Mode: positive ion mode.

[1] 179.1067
91.054	19	C7H7+ loss of C4H8O2
105.070	4	C8H9+ loss of C3H6O2
117.070	6	C9H9+ loss of C2H6O2
119.086	100	C9H11+ loss of C2H4O2
120.089	13
133.101	26	C10H13+ loss of CH2O2
137.096	11	C9H13O+ loss of C2H2O
161.096	12	C11H13O+ loss of H2O
179.107	16	C11H15O2+ (precursor)
The ion is C11H15O2+. Elutes at 141 s.

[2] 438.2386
70.065	18
72.081	43	C4H10N+
86.096	36
120.081	11
147.044	91	C9H7O2+
203.118	9	C12H15N2O+
204.102	100	C12H14NO2+
205.106	13
221.128	12	C12H17N2O2+
274.192	9	C16H24N3O+
275.174	22	C16H23N2O2+
292.201	57	C16H26N3O2+
293.205	11
438.239	40	C25H32N3O4+ (precursor)
Formula C25H31N3O4, ion [M+H]+. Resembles Dicoumaroyl Spermidine (O=C(C=Cc1ccc(O)cc1)NCCCCNCCCNC(=O)C=Cc1ccc(O)cc1) but not peak for peak; possibly an isomer. (Benzene and substituted derivatives). Elutes at 154 s.

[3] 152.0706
56.965	21
79.054	19	C6H7+ loss of C2H3NO2
80.050	20	C5H6N+ loss of C3H4O2
84.082	12
93.071	19	C7H9+ loss of CHNO2
106.065	43	C7H8N+ loss of CH2O2
107.049	25	C7H7O+ loss of CH3NO
107.087	17
108.044	80	C6H6NO+ loss of C2H4O
110.060	100	C6H8NO+ loss of C2H2O
124.040	20	C6H6NO2+ loss of C2H4
134.060	38	C8H8NO+ loss of H2O
135.082	12
152.072	47	C8H10NO2+ (precursor)
The ion is C8H10NO2+. May be an in-source fragment. Elutes at 90 s.

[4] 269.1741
81.070	27	C6H9+
93.070	25	C7H9+
95.085	29	C7H11+
107.085	24	C8H11+
109.101	33	C8H13+
133.101	29	C10H13+
135.080	21	C9H11O+
179.107	30	C11H15O2+ loss of C4H10O2
193.122	25	C12H17O2+ loss of C3H8O2
197.117	22	C11H17O3+ loss of C4H8O
233.153	43	C15H21O2+ loss of 2 H2O
247.026	28
251.164	75	C15H23O3+ loss of H2O
269.174	100	C15H25O4+ (precursor)
The ion is best explained as C15H25O4+. Elutes at 141 s.

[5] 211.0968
55.055	5	C4H7+
105.070	5	C8H9+
107.085	5	C8H11+
123.044	51	C7H7O2+ loss of C4H8O2
133.101	14	C10H13+ loss of CH2O4
147.081	5	C10H11O+ loss of CH2O2 + H2O
149.060	82	C9H9O2+ loss of C2H6O2
150.063	9
151.112	5
165.091	53	C10H13O2+ loss of CH2O2
166.095	8
175.075	9	C11H11O2+ loss of 2 H2O
193.086	100	C11H13O3+ loss of H2O
194.090	16
Ion C11H15O4+, likely [M+H]+ of C11H14O4; structure open. Elutes at 149 s.
Chance of each structure for C11H14O4 [M+H]+: O=C(O)CCCCc1cc(O)cc(O)c1, p=42%; 5-34DiHydroxyPhenylValeric acid, O=C(O)CCCCc1ccc(O)c(O)c1, p=8%; something else, p=50%

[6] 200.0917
70.065	7	C4H8N+
74.097	18
82.065	7	C5H8N+
84.081	10	C5H10N+
86.096	12	C5H12N+
114.068	23
120.081	7	C8H10N+ loss of CH4O4
126.092	20	C7H12NO+ loss of C2H2O3
128.951	10
137.096	9
146.962	8
154.086	100	C8H12NO2+ loss of CH2O2
155.090	11
200.094	17
The ion is C9H14NO4+. Elutes at 67 s.
Chance of each structure for C9H13NO4 [M+H]+: 1-(2-oxopropanoyl)piperidine-2-carboxylic acid, CC(=O)C(=O)N1CCCCC1C(=O)O, p=14%; something else, p=86%

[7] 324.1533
70.065	66	C4H8N+
72.081	39	C4H10N+
74.060	30	C3H8NO+
84.044	27	C4H6NO+
84.081	71	C5H10N+
86.060	30	C4H8NO+
86.097	75	C5H12N+
116.071	26	C5H10NO2+
120.081	100	C8H10N+
129.103	26	C6H13N2O+
131.082	54	C5H11N2O2+
136.076	31	C8H10NO+
159.076	33	C6H11N2O3+
166.089	58
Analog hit: Glu-Val-Phe | CC(C)C(NC(=O)C(N)CCC(=O)O)C(=O)NC(Cc1ccccc1)C(=O)O | [M+H]+ | delta -70.0419 | -C4H6O. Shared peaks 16, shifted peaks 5. Ion C15H22N3O5+, neutral C15H21N3O5. The formula is firmer than the structure. Elutes at 83 s.

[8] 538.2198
70.065	29	C4H8N+
72.081	81	C4H10N+
84.081	13	C5H10N+
86.096	38	C5H12N+
120.081	11	C8H10N+
129.102	11	C6H13N2O+
136.076	12	C8H10NO+
206.118	46	C12H16NO2+
221.132	13
222.112	79	C12H16NO3+
277.190	19	C16H25N2O2+
294.217	22	C16H28N3O2+
458.265	100	C25H36N3O5+ loss of SO3
459.268	38
Ion C25H36N3O8S+, likely [M+H]+ of C25H35N3O8S; structure open. Elutes at 131 s.

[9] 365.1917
58.066	13	C3H8N+
72.081	13	C4H10N+
84.081	13	C5H10N+
85.029	12	C4H5O2+
86.060	100	C4H8NO+
86.097	67	C5H12N+
128.107	49	C7H14NO+
132.102	52	C6H14NO2+
142.050	22	C6H8NO3+
199.145	20	C10H19N2O2+
203.139	47	C9H19N2O3+
245.149	97	C11H21N2O4+
246.153	15
281.149	26	C14H21N2O4+ loss of CH8O4
Ion C15H29N2O8+, likely [M+H]+ of C15H28N2O8; structure open. Likely class: Carboxylic acids and derivatives. Elutes at 79 s.

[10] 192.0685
56.050	35	C3H6N+
58.066	20
61.011	20	C2H5S+
84.081	29
98.060	61	C5H8NO+ loss of C2H6O2S
104.053	100	C4H10NS+ loss of C3H4O3
133.032	29	C5H9O2S+ loss of C2H5NO
135.044	57
144.066	84	C6H10NO3+ loss of CH4S
146.063	28	C6H12NOS+ loss of CH2O2
148.076	22
148.112	16
150.060	45
192.066	99
Tentative: N-acetyl-dl-methionine (C7H13NO3S, [M+H]+), CSCCC(NC(C)=O)C(=O)O, or a close isomer. Ambiguous: CCCC(=O)NC(CS)C(=O)O fits too. Class: Organic acids and derivatives > Carboxylic acids and derivatives. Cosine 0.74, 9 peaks. Elutes at 65 s.

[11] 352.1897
70.065	43	C4H8N+
72.081	46	C4H10N+
74.060	10	C3H8NO+
84.044	17	C4H6NO+
84.081	49	C5H10N+
86.096	100	C5H12N+
102.055	11	C4H8NO2+
110.071	20	C5H8N3+
116.071	14	C5H10NO2+
120.081	22	C8H10N+
129.102	29	C6H13N2O+
130.086	19	C6H12NO2+
136.076	22	C8H10NO+
143.118	29	C7H15N2O+
Ion C17H26N3O5+, likely [M+H]+ of C17H25N3O5; structure open. Elutes at 105 s.
Chance of each structure for C17H25N3O5 [M+H]+: Gly-Leu-Tyr, CC(C)CC(NC(=O)CN)C(=O)NC(Cc1ccc(O)cc1)C(=O)O, p=14%; Gly-Ile-Tyr, CCC(C)C(NC(=O)CN)C(=O)NC(Cc1ccc(O)cc1)C(=O)O, p=5%; something else, p=81%

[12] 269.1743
81.070	27	C6H9+
93.070	27	C7H9+
95.085	28	C7H11+
107.085	27	C8H11+
133.101	30	C10H13+
135.080	34	C9H11O+
151.112	29	C10H15O+
173.132	27	C13H17+ loss of C2H8O4
179.107	34
191.143	32	C13H19O+ loss of C2H6O3
193.122	28	C12H17O2+ loss of C3H8O2
233.153	60	C15H21O2+ loss of 2 H2O
251.164	37	C15H23O3+ loss of H2O
269.174	100	C15H25O4+ (precursor)
Level 3: related to the [M+H-H2O]+ ion of Dihydroartemisinin, CC1CCC2C(C)C(O)OC3OC4(C)CCC1C32OO4, with +H2 (+2.0157 Da). 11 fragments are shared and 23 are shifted. Ion formula C15H25O4+. The formula is firmer than the structure. Elutes at 119 s.

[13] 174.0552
70.065	8
72.081	10
75.027	11
81.070	9
84.045	7
84.081	10
114.092	12
122.021	12
125.003	10
127.076	9
146.060	100	C9H8NO+ loss of CO
147.064	14
150.015	15
174.055	66	C10H8NO2+ (precursor)
Ion C10H8NO2+, likely [M+H]+ of C10H7NO2; structure open. Elutes at 80 s.

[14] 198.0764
72.081	19
74.097	87
84.081	29	C5H10N+
86.096	25
94.065	76	C6H8N+
100.076	35	C5H10NO+ loss of C4H2O3
128.951	31
138.055	56	C7H8NO2+ loss of C2H4O2
140.071	100	C7H10NO2+ loss of C2H2O2
146.961	26
152.071	64	C8H10NO2+ loss of CH2O2
153.054	22	C8H9O3+ loss of CH3NO
156.065	75	C7H10NO3+ loss of C2H2O
198.076	22	C9H12NO4+ (precursor)
Ion C9H12NO4+, likely [M+H]+ of C9H11NO4; structure open. Elutes at 109 s.

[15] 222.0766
162.055	100	C9H8NO2+ loss of C2H4O2
163.058	12
190.050	10	C10H8NO3+ loss of CH4O
Ion C11H12NO4+, likely [M+H]+ of C11H11NO4; structure open. Elutes at 145 s.
Chance of each structure for C11H11NO4 [M+H]+: Methyl 5-hydroxyoxindole-3-acetate, COC(=O)CC1C(=O)Nc2ccc(O)cc21, p=12%; something else, p=88%

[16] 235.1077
147.092	12	C9H11N2+ loss of C3H4O3
161.107	3	C10H13N2+ loss of C2H2O3
189.102	12	C11H13N2O+ loss of CH2O2
191.082	50	C10H11N2O2+ loss of C2H4O
192.085	7
217.097	73	C12H13N2O2+ loss of H2O
218.100	12
235.107	100	C12H15N2O3+ (precursor)
The ion is C12H15N2O3+. Elutes at 150 s.

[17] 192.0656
133.101	26
146.060	100	C9H8NO+ loss of CH2O2
147.064	12
147.117	4
192.066	16	C10H10NO3+ (precursor)
Ion C10H10NO3+, likely [M+H]+ of C10H9NO3; structure open. Elutes at 135 s.
Chance of each structure for C10H9NO3 [M+H]+: 5-hydroxyindole-3-acetic acid, O=C(O)Cc1c[nH]c2ccc(O)cc12, p=43%; (2-oxo-2,3-dihydro-1H-indol-3-yl)acetic acid, O=C(O)CC1C(O)=Nc2ccccc21, p=12%; something else, p=45%

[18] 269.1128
70.065	7	C4H8N+
84.081	18	C5H10N+
86.096	14	C5H12N+
130.086	7	C6H12NO2+
134.097	66	C9H12N+
135.100	7
161.107	38	C10H13N2+
178.086	79	C10H12NO2+ loss of C2H5NO3
179.090	11
197.129	13	C10H17N2O2+ loss of C2O3
205.097	100	C11H13N2O2+ loss of CH2O2 + H2O
206.101	15
223.108	13	C11H15N2O3+ loss of CH2O2
269.112	13	C12H17N2O5+ (precursor)
Ion C12H17N2O5+, likely [M+H]+ of C12H16N2O5; structure open. Likely class: Carboxylic acids and derivatives. Elutes at 109 s.
Chance of each structure for C12H16N2O5 [M+H]+: NC(CCCCn1c(C=O)ccc1C(=O)O)C(=O)O (in silico), p=18%; something else, p=82%

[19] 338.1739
70.065	57	C4H8N+
72.081	47	C4H10N+
84.081	70	C5H10N+
86.096	100	C5H12N+
110.071	23	C5H8N3+
120.081	45	C8H10N+
129.102	39	C6H13N2O+
136.076	31	C8H10NO+
145.097	27	C6H13N2O2+
164.070	44	C9H10NO2+
173.092	20	C7H13N2O3+
173.129	22	C8H17N2O2+
180.077	47	C8H10N3O2+
182.084	49	C12H10N2+•
Ion C16H24N3O5+, likely [M+H]+ of C16H23N3O5; structure open. Elutes at 100 s.

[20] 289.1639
93.070	23	C7H9+
95.085	28	C7H11+
109.065	22	C7H9O+
121.065	73	C8H9O+
139.076	21	C8H11O2+
147.117	36	C11H15+
175.112	31	C12H15O+
189.128	25	C13H17O+
193.123	35	C12H17O2+ loss of C2H8O4
199.112	30	C14H15O+ loss of H10O5
211.133	33	C12H19O3+ loss of C2H6O3
217.122	100	C14H17O2+ loss of H8O4
235.133	76	C14H19O3+ loss of 3 H2O
253.143	42	C14H21O4+ loss of 2 H2O
Ion C14H25O6+, likely [M+H]+ of C14H24O6; structure open. Elutes at 167 s.
Chance of each structure for C14H24O6 [M+H]+: 3,10-dihydroxy-4,9-dimethyldodec-6-enedioic acid, CC(CC=CCC(C)C(O)CC(=O)O)C(O)CC(=O)O, p=30%; something else, p=70%

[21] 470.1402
70.065	21	C4H8N+
72.081	10	C4H10N+
84.044	7	C4H6NO+
84.081	12	C5H10N+
86.097	17	C5H12N+
120.044	17	C7H6NO+
120.082	6
166.061	6	C7H8N3O2+
176.057	20
178.072	7
295.093	100
296.096	21
313.102	20
341.099	23	C15H13N6O4+
Ion C20H20N7O7+, likely [M+H]+ of C20H19N7O7; structure open. Likely class: Carboxylic acids and derivatives. Elutes at 103 s.
Chance of each structure for C20H19N7O7 [M+H]+: N=c1nc(O)c2nc(CN(C=O)c3ccc(C(=O)NC(CCC(=O)O)C(=O)O)cc3)cnc2[nH]1, p=45%; something else, p=55%

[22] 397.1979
70.065	17	C4H8N+
72.081	40	C4H10N+
84.081	19	C5H10N+
86.096	30	C5H12N+
116.071	9	C5H10NO2+
120.081	14	C8H10N+
150.091	69	C9H12NO+
152.107	18	C9H14NO+
168.102	13	C9H14NO2+
186.113	51	C9H16NO3+
244.097	12
343.165	100	C19H23N2O4+ loss of 3 H2O
344.168	27
361.175	10	C19H25N2O5+ loss of 2 H2O
Ion C19H29N2O7+, likely [M+H]+ of C19H28N2O7; structure open. Elutes at 148 s.

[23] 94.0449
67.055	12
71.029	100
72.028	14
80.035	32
No confident match or formula. Elutes at 163 s.

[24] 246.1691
69.070	10	C5H9+
84.081	14
86.096	91
87.100	11
91.054	12	C7H7+
131.086	11	C10H11+
133.101	100	C10H13+
134.105	14
147.117	19	C11H15+ loss of CH9NO4
151.112	31	C10H15O+ loss of C2H9NO3
155.070	14
175.112	14	C12H15O+ loss of H9NO3
193.123	38	C12H17O2+ loss of 2 H2O + NH3
211.133	32	C12H19O3+ loss of H2O + NH3
The ion is C12H24NO4+. Elutes at 129 s.

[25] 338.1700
70.065	52	C4H8N+
72.081	56	C4H10N+
74.060	27	C3H8NO+
84.044	27	C4H6NO+
84.081	74	C5H10N+
86.096	79	C5H12N+
113.072	28	C5H9N2O+
116.072	21
120.081	100	C8H10N+
129.102	45	C6H13N2O+
136.078	37
164.073	27
166.086	28	C9H12NO2+
182.081	29	C9H12NO3+
Ion C16H24N3O5+, likely [M+H]+ of C16H23N3O5; structure open. Elutes at 86 s.

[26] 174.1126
56.965	4
69.070	5
86.096	100	C5H12N+ loss of C3H4O3
87.100	6
105.070	5
128.107	43	C7H14NO+ loss of CH2O2
131.086	9
132.102	17	C6H14NO2+ loss of C2H2O
Formula C8H15NO3, ion [M+H]+. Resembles N-acetyl-l-leucine (CC(=O)NC(CC(C)C)C(=O)O) but not peak for peak; possibly an isomer. The isomer N-Acetyl-D-allo-isoleucine (CCC(C)C(NC(C)=O)C(=O)O) fits about as well. Belongs to Organic acids and derivatives > Carboxylic acids and derivatives. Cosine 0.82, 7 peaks. Elutes at 118 s.

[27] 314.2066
70.065	7	C4H8N+
72.081	6	C4H10N+
84.081	5	C5H10N+
86.096	13	C5H12N+
95.060	8	C5H7N2+
110.071	44	C5H8N3+
112.087	6	C5H10N3+
114.066	12
116.071	5	C5H10NO2+
156.077	17	C6H10N3O2+
268.201	28	C14H26N3O2+ loss of CH2O2
269.209	5
270.216	3	C14H28N3O2+ loss of CO2
314.207	100	C15H28N3O4+ (precursor)
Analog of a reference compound (CCCCCCCCC(=O)NC(Cc1c[nH]cn1)C(=O)O); mass difference +18.0106, +H2O. (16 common, 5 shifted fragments) That gives C15H28N3O4+. Probably water added: a hydrated form, or a less dehydrated ion of the same compound; the site is not known. The scaffold is a hypothesis. Elutes at 73 s.

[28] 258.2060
70.065	3	C4H8N+
95.085	2	C7H11+
222.185	8	C14H24NO+ loss of 2 H2O
240.196	43	C14H26NO2+ loss of H2O
241.199	8
258.206	100	C14H28NO3+ (precursor)
Ion C14H28NO3+, likely [M+H]+ of C14H27NO3; structure open. Elutes at 134 s.
Chance of each structure for C14H27NO3 [M+H]+: CC1NC(CCCCCCCC(=O)O)CCC1O, p=21%; something else, p=79%

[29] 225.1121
91.054	13	C7H7+
117.070	8	C9H9+
119.086	100	C9H11+
120.089	12
121.101	8	C9H13+
133.101	24	C10H13+ loss of C2H4O4
137.096	29	C9H13O+ loss of C3H4O3
147.080	8	C10H11O+ loss of C2H6O3
149.096	12	C10H13O+ loss of C2H4O3
161.096	34	C11H13O+ loss of CH2O2 + H2O
165.091	31	C10H13O2+ loss of C2H4O2
167.107	10	C10H15O2+ loss of C2H2O2
179.107	39	C11H15O2+ loss of CH2O2
189.091	7	C12H13O2+ loss of 2 H2O
The ion is C12H17O4+. Elutes at 141 s.

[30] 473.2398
60.056	10
70.065	7	C4H8N+
72.081	60	C4H10N+
86.096	21	C5H12N+
97.076	14	C5H9N2+
107.049	6	C7H7O+
114.103	95	C5H12N3+
131.129	39	C5H15N4+
255.101	22	C16H15O3+
297.111	34	C18H17O4+
298.115	8
315.122	12	C18H19O5+
414.191	6	C23H28NO6+ loss of CH5N3
473.240	100	C24H33N4O6+ (precursor)
Ion C24H33N4O6+, likely [M+H]+ of C24H32N4O6; structure open. Elutes at 159 s.

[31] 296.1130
70.065	19	C4H8N+
72.081	18	C4H10N+
84.044	21	C4H6NO+
84.081	31	C5H10N+
86.096	44	C5H12N+
102.055	15	C4H8NO2+
120.081	100	C8H10N+
121.065	19	C8H9O+
129.102	15
130.050	33	C5H8NO3+
136.076	26	C8H10NO+
148.060	35	C5H10NO4+
149.060	39	C9H9O2+
150.061	9
Ion C14H18NO6+, likely [M+H]+ of C14H17NO6; structure open. Likely class: Carboxylic acids and derivatives. Elutes at 116 s.
Chance of each structure for C14H17NO6 [M+H]+: 2-[3-(2-hydroxyphenyl)propanoylamino]pentanedioic acid, O=C(O)CCC(NC(=O)CCc1ccccc1O)C(=O)O, p=24%; 2-[3-(3-hydroxyphenyl)propanoylamino]pentanedioic acid, O=C(O)CCC(NC(=O)CCc1cccc(O)c1)C(=O)O, p=9%; 2-[3-(4-hydroxyphenyl)propanoylamino]pentanedioic acid, O=C(O)CCC(NC(=O)CCc1ccc(O)cc1)C(=O)O (in silico), p=4%; 2-(3-phenoxypropanoylamino)pentanedioic acid, O=C(O)CCC(NC(=O)CCOc1ccccc1)C(=O)O, p=3%; something else, p=60%

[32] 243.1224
86.096	7
119.086	75	C9H11+
120.089	9
133.101	19	C10H13+
137.096	20	C9H13O+
147.081	7	C10H11O+ loss of C2H8O4
161.096	37	C11H13O+ loss of CH6O4
165.091	62	C10H13O2+ loss of C2H6O3
166.094	8
179.107	100	C11H15O2+ loss of CH2O2 + H2O
180.110	15
189.091	16	C12H13O2+ loss of 3 H2O
207.102	20	C12H15O3+ loss of 2 H2O
225.112	11	C12H17O4+ loss of H2O
The ion is C12H19O5+. Elutes at 141 s.

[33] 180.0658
72.081	22
84.081	21
86.096	8
106.065	22	C7H8N+ loss of C2H2O3
108.044	98	C6H6NO+ loss of C3H4O2
109.048	7
111.968	6
120.081	100
121.065	8	C8H9O+ loss of CHNO2
121.084	9
129.103	7
134.060	39	C8H8NO+ loss of CH2O2
152.071	43	C8H10NO2+ loss of CO
180.066	7	C9H10NO3+ (precursor)
The ion is C9H10NO3+. Elutes at 87 s.
Chance of each structure: 2-[2-formyl-5-(hydroxymethyl)pyrrol-1-yl]propanoic acid, CC(C(=O)O)n1c(C=O)ccc1CO as [M+H-H2O]+ (in silico), p=12%; CC1C(=O)OCc2ccc(C=O)n21 as [M+H]+, p=8%; something else, p=80%

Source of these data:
Source: Mus musculus
Mass spectrometer: Q-Exactive
Preparation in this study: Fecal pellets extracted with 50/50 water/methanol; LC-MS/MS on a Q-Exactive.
Sample metadata: material: feces; genotype: LDLR knockout; cage: 12; latitude and longitude as deposited: 32.84 N, 117.26 W; time: collection 1; extract: 50/50 water/methanol; treatment: room air control; setting: On counter; medium: high-fat diet; dose: 4 weeks
Title: Mouse Fecal Metabolites
Repository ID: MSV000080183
